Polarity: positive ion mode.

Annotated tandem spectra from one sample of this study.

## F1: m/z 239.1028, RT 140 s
(222.076,100) "C11H12NO4+"
(159.044,19) "C10H7O2+"
(225.087,18) "C10H13N2O4+"
(175.123,17)
(101.060,13) "C5H9O2+"
(223.079,13)
(211.144,12)
(122.024,12) "C6H4NO2+"
(148.112,10) "C10H14N+"
(194.082,10) "C10H12NO3+"
(239.103,9) "C11H15N2O4+ (precursor)"
(164.071,9) "C9H10NO2+"
(84.081,8) "C5H10N+"
(194.118,8)
(197.093,8) "C9H13N2O3+"
(163.075,7) "C10H11O2+"
(105.034,6) "C7H5O+"
(148.076,5) "C9H10NO+"
Annotation: The ion is C11H15N2O4+.

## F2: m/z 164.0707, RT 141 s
(164.071,100) "C9H10NO2+ (precursor)"
(120.081,31) "C8H10N+"
(148.112,12)
(139.982,10)
(146.060,8) "C9H8NO+"
(119.086,8)
(123.080,7)
(147.081,6)
(136.076,6) "C8H10NO+"
(137.096,5)
(135.104,5)
(105.034,5) "C7H5O+"
(122.060,5) "C7H8NO+"
(141.979,4)
(105.070,4) "C8H9+"
(123.044,4) "C7H7O2+"
(91.054,4) "C7H7+"
(109.101,3)
Annotation: The ion is C9H10NO2+. May be an in-source fragment.

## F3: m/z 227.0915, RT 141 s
(181.050,100) "C9H9O4+"
(155.070,93) "C8H11O3+"
(140.047,56) "C7H8O3+•"
(73.029,41) "C3H5O2+"
(209.081,28) "C11H13O4+"
(227.092,20) "C11H15O5+ (precursor)"
(99.044,15) "C5H7O2+"
(95.049,14) "C6H7O+"
(123.044,13) "C7H7O2+"
(182.053,11)
(156.074,9)
(86.097,7)
(109.065,7) "C7H9O+"
(123.081,6) "C8H11O+"
(55.018,6) "C3H3O+"
(153.091,6) "C9H13O2+"
(208.153,5)
(167.070,4) "C9H11O3+"
Annotation: Ion C11H15O5+, likely [M+H]+ of C11H14O5; structure open. Likely class: Organooxygen compounds.
Possible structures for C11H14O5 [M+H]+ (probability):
  COc1cc(C(=O)CCO)cc(OC)c1O, p=44%
  COc1cc(C(=O)CCO)cc(CO)c1O, p=3%
  not listed, p=53%

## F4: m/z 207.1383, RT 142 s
(149.096,100) "C10H13O+"
(207.138,46) "C13H19O2+ (precursor)"
(95.086,25) "C7H11+"
(107.086,20) "C8H11+"
(123.081,18) "C8H11O+"
(119.086,13) "C9H11+"
(150.099,13)
(109.065,12) "C7H9O+"
(121.101,10) "C9H13+"
(105.070,9) "C8H9+"
(84.960,8)
(121.065,8) "C8H9O+"
(189.128,7) "C13H17O+"
(147.117,7) "C11H15+"
(165.128,7) "C11H17O+"
(93.070,7) "C7H9+"
(85.065,6) "C5H9O+"
(147.081,6) "C10H11O+"
Annotation: The ion is C13H19O2+.

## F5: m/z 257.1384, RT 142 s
(137.060,100) "C8H9O2+"
(133.065,67) "C9H9O+"
(165.091,34) "C10H13O2+"
(105.070,16) "C8H9+"
(138.063,8)
(57.034,7) "C3H5O+"
(183.102,6) "C10H15O3+"
(163.075,6) "C10H11O2+"
(134.068,5)
(99.044,5) "C5H7O2+"
(175.076,5) "C11H11O2+"
(223.133,5)
(166.094,4)
(101.060,4) "C5H9O2+"
(97.065,4)
(241.107,4)
(177.091,4)
(205.122,4)
Annotation: Ion C13H21O5+, likely [M+H]+ of C13H20O5; structure open.
Possible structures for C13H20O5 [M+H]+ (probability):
  2-[4-(3-Hydroxypropyl)-2-methoxyphenoxy]-1,3-propanediol, COc1cc(CCCO)ccc1OC(CO)CO, p=18%
  not listed, p=82%

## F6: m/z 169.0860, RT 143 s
(109.065,100) "C7H9O+"
(81.070,40) "C6H9+"
(123.081,39) "C8H11O+"
(111.044,25) "C6H7O2+"
(169.086,12) "C9H13O3+ (precursor)"
(151.075,11) "C9H11O2+"
(107.086,10) "C8H11+"
(79.054,10) "C6H7+"
(111.081,10) "C7H11O+"
(110.068,9)
(95.086,9) "C7H11+"
(141.091,9) "C8H13O2+"
(93.070,8) "C7H9+"
(127.076,8) "C7H11O2+"
(125.096,8) "C8H13O+"
(124.112,6)
(110.060,6)
(128.019,5)
Annotation: The ion is C9H13O3+.

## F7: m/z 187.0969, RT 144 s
(123.081,100) "C8H11O+"
(95.086,41) "C7H11+"
(81.070,26) "C6H9+"
(151.075,19) "C9H11O2+"
(141.091,18) "C8H13O2+"
(79.054,14) "C6H7+"
(105.070,12) "C8H9+"
(124.084,10)
(187.097,8) "C9H15O4+ (precursor)"
(169.086,8) "C9H13O3+"
(153.091,6)
(138.092,5)
(125.096,5) "C8H13O+"
(107.086,4)
(96.089,4)
(170.118,3)
(93.070,3)
(156.102,3)
Annotation: The ion is C9H15O4+.

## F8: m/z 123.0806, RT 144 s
(123.081,100) "C8H11O+ (precursor)"
(79.054,61) "C6H7+"
(79.018,55) "C5H3O+"
(95.086,55) "C7H11+"
(67.055,31) "C5H7+"
(81.070,28) "C6H9+"
(88.023,22)
(105.070,20) "C8H9+"
(70.013,20)
(95.049,15) "C6H7O+"
(56.965,12)
(96.044,8)
(100.024,7)
(93.070,6) "C7H9+"
(96.089,4)
(106.073,4)
(80.058,3)
(55.055,3) "C4H7+"
Annotation: The ion is C8H11O+.

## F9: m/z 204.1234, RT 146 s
(123.081,100) "C8H11O+"
(187.097,79) "C9H15O4+"
(169.086,39) "C9H13O3+"
(141.091,39) "C8H13O2+"
(151.075,31) "C9H11O2+"
(81.070,20) "C6H9+"
(95.085,20) "C7H11+"
(188.100,9)
(124.084,8)
(79.054,8) "C6H7+"
(105.070,8) "C8H9+"
(170.089,4)
(142.095,3)
(152.079,3)
(101.023,3)
Annotation: Ion C9H18NO4+, likely [M+NH4]+ of C9H14O4; structure open.

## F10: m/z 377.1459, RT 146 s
(243.088,100) "C12H11N4O2+"
(377.146,86) "C17H21N4O6+ (precursor)"
(116.071,19)
(69.034,14) "C4H5O+"
(186.124,14)
(244.091,13)
(99.044,10) "C5H7O2+"
(72.081,10)
(233.165,9)
(86.097,9)
(57.034,8) "C3H5O+"
(120.081,7)
(172.087,7) "C10H10N3+"
(171.076,6)
(81.034,6) "C5H5O+"
(235.108,6)
(70.065,5)
(71.049,5) "C4H7O+"
Annotation: [M+H]+ of C17H20N4O6. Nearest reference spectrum Riboflavin, Cc1cc2nc3c(=O)[nH]c(=O)nc-3n(CC(O)C(O)C(O)CO)c2cc1C; the fit is partial, so an isomer is as likely.

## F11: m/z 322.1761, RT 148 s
(129.102,100) "C6H13N2O+"
(124.076,69) "C7H10NO+"
(120.081,52) "C8H10N+"
(166.086,32) "C9H12NO2+"
(72.081,31) "C4H10N+"
(142.050,19) "C6H8NO3+"
(157.097,18) "C7H13N2O2+"
(211.106,11)
(114.055,8) "C5H8NO2+"
(130.106,7)
(70.065,7) "C4H8N+"
(84.081,5) "C5H10N+"
(227.079,5)
(116.071,4) "C5H10NO2+"
(121.084,4)
(130.086,4)
(84.045,4)
(306.133,3)
Annotation: Ion C16H24N3O4+, likely [M+H]+ of C16H23N3O4; structure open.

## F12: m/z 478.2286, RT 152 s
(115.039,100) "C5H7O3+"
(107.049,79) "C7H7O+"
(97.028,71) "C5H5O2+"
(133.050,59) "C5H9O4+"
(87.044,47) "C4H7O2+"
(69.034,44) "C4H5O+"
(149.060,36) "C9H9O2+"
(85.029,35) "C4H5O2+"
(149.096,32) "C10H13O+"
(150.076,15) "C5H12NO4+"
(173.096,14) "C12H13O+"
(203.071,12) "C12H11O3+"
(145.050,12) "C6H9O4+"
(245.117,11) "C15H17O3+"
(173.060,10) "C11H9O2+"
(191.107,10) "C12H15O2+"
(127.039,9) "C6H7O3+"
(131.049,8) "C9H7O+"
Annotation: The ion is C21H36NO11+.

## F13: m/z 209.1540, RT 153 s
(153.091,100) "C9H13O2+"
(99.044,79) "C5H7O2+"
(133.101,63) "C10H13+"
(151.112,48) "C10H15O+"
(99.080,47) "C6H11O+"
(109.101,42) "C8H13+"
(123.081,40) "C8H11O+"
(93.070,39) "C7H9+"
(149.060,36)
(71.049,34) "C4H7O+"
(107.086,33) "C8H11+"
(109.065,32) "C7H9O+"
(147.117,31) "C11H15+"
(209.154,27) "C13H21O2+ (precursor)"
(135.081,25) "C9H11O+"
(193.123,23) "C12H17O2+"
(173.133,21) "C13H17+"
(131.086,21) "C10H11+"
Annotation: The ion is best explained as C13H21O2+.

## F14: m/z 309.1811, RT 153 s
(309.181,100) "C16H25N2O4+ (precursor)"
(96.044,79) "C5H6NO+"
(86.097,29) "C5H12N+"
(130.087,16) "C6H12NO2+"
(132.102,12) "C6H14NO2+"
(74.024,11) "C2H4NO2+"
(112.076,9) "C6H10NO+"
(83.049,6) "C5H7O+"
(162.112,6) "C7H16NO3+"
(81.034,5) "C5H5O+"
(97.048,5)
(57.070,4) "C4H9+"
(84.081,4) "C5H10N+"
(263.176,3) "C15H23N2O2+"
(55.055,3) "C4H7+"
(144.102,3)
(126.092,3)
(70.065,3)
Annotation: Tentative composition C16H25N2O4+.

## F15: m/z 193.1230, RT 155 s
(135.117,100) "C10H15+"
(133.102,78) "C10H13+"
(147.117,51) "C11H15+"
(105.070,39) "C8H9+"
(107.086,33) "C8H11+"
(93.070,24) "C7H9+"
(193.123,22) "C12H17O2+ (precursor)"
(119.086,20) "C9H11+"
(170.973,19)
(175.112,18) "C12H15O+"
(135.081,17) "C9H11O+"
(131.086,17) "C10H11+"
(79.054,17) "C6H7+"
(91.054,15) "C7H7+"
(120.081,15)
(107.049,14) "C7H7O+"
(135.044,12) "C8H7O2+"
(157.101,11) "C12H13+"
Annotation: The ion is best explained as C12H17O2+. Possibly an in-source product of F13.

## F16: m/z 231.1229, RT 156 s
(83.086,100) "C6H11+"
(135.117,98) "C10H15+"
(175.097,69) "C8H15O4+"
(111.081,54) "C7H11O+"
(231.123,51) "C11H19O5+ (precursor)"
(213.112,45) "C11H17O4+"
(157.086,38) "C8H13O3+"
(121.101,35) "C9H13+"
(184.170,35)
(167.107,27) "C10H15O2+"
(55.055,25) "C4H7+"
(149.096,20) "C10H13O+"
(107.086,19) "C8H11+"
(86.097,18)
(93.070,18) "C7H9+"
(69.070,17) "C5H9+"
(139.076,17) "C8H11O2+"
(133.101,15) "C10H13+"
Annotation: Level 4: C11H19O5+.

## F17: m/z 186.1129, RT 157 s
(126.092,100) "C7H12NO+"
(186.113,38) "C9H16NO3+ (precursor)"
(83.086,12) "C6H11+"
(127.095,8)
(140.107,6) "C8H14NO+"
(138.092,5) "C8H12NO+"
(55.055,5) "C4H7+"
(170.118,4)
(109.065,3)
(168.102,3)
(156.102,2)
(81.070,2)
(121.101,2)
(123.081,2)
Annotation: The ion is C9H16NO3+.

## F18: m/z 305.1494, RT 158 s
(160.076,100) "C10H10NO+"
(287.139,24) "C16H19N2O3+"
(161.079,12)
(86.096,10) "C5H12N+"
(70.065,8) "C4H8N+"
(246.076,6) "C13H12NO4+"
(289.071,5)
(72.081,5) "C4H10N+"
(305.149,4) "C16H21N2O4+ (precursor)"
(269.128,4)
(132.029,4) "C4H6NO4+"
(112.087,4)
(288.142,4)
(180.102,4)
(207.138,3)
(247.060,3)
(112.112,3)
(99.044,3)
Annotation: Ion C16H21N2O4+, likely [M+H]+ of C16H20N2O4; structure open.
Possible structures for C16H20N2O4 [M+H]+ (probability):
  O=C(O)CCCCC(=O)NCCc1c[nH]c2ccc(O)cc12 (in silico), p=20%
  not listed, p=80%

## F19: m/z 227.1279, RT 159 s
(121.101,100) "C9H13+"
(123.081,91) "C8H11O+"
(133.101,70) "C10H13+"
(151.112,66) "C10H15O+"
(149.096,56) "C10H13O+"
(167.107,45) "C10H15O2+"
(109.101,44) "C8H13+"
(194.118,43)
(209.154,42)
(107.086,33) "C8H11+"
(71.049,30) "C4H7O+"
(119.086,30) "C9H11+"
(99.044,29) "C5H7O2+"
(163.112,28) "C11H15O+"
(191.107,28) "C12H15O2+"
(127.112,27) "C8H15O+"
(131.086,23) "C10H11+"
(145.101,21) "C11H13+"
Annotation: Precursor ion composition C12H19O4+; no structure assigned.

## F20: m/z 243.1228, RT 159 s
(179.107,100) "C11H15O2+"
(119.086,78) "C9H11+"
(165.091,56) "C10H13O2+"
(161.096,41) "C11H13O+"
(207.102,24) "C12H15O3+"
(137.096,21) "C9H13O+"
(133.101,19) "C10H13+"
(189.091,19) "C12H13O2+"
(121.101,15) "C9H13+"
(225.112,14) "C12H17O4+"
(180.110,13)
(149.096,11) "C10H13O+"
(147.081,11) "C10H11O+"
(194.118,10)
(167.107,9) "C10H15O2+"
(163.112,7) "C11H15O+"
(107.086,7) "C8H11+"
(91.054,7) "C7H7+"
Annotation: The ion is C12H19O5+.
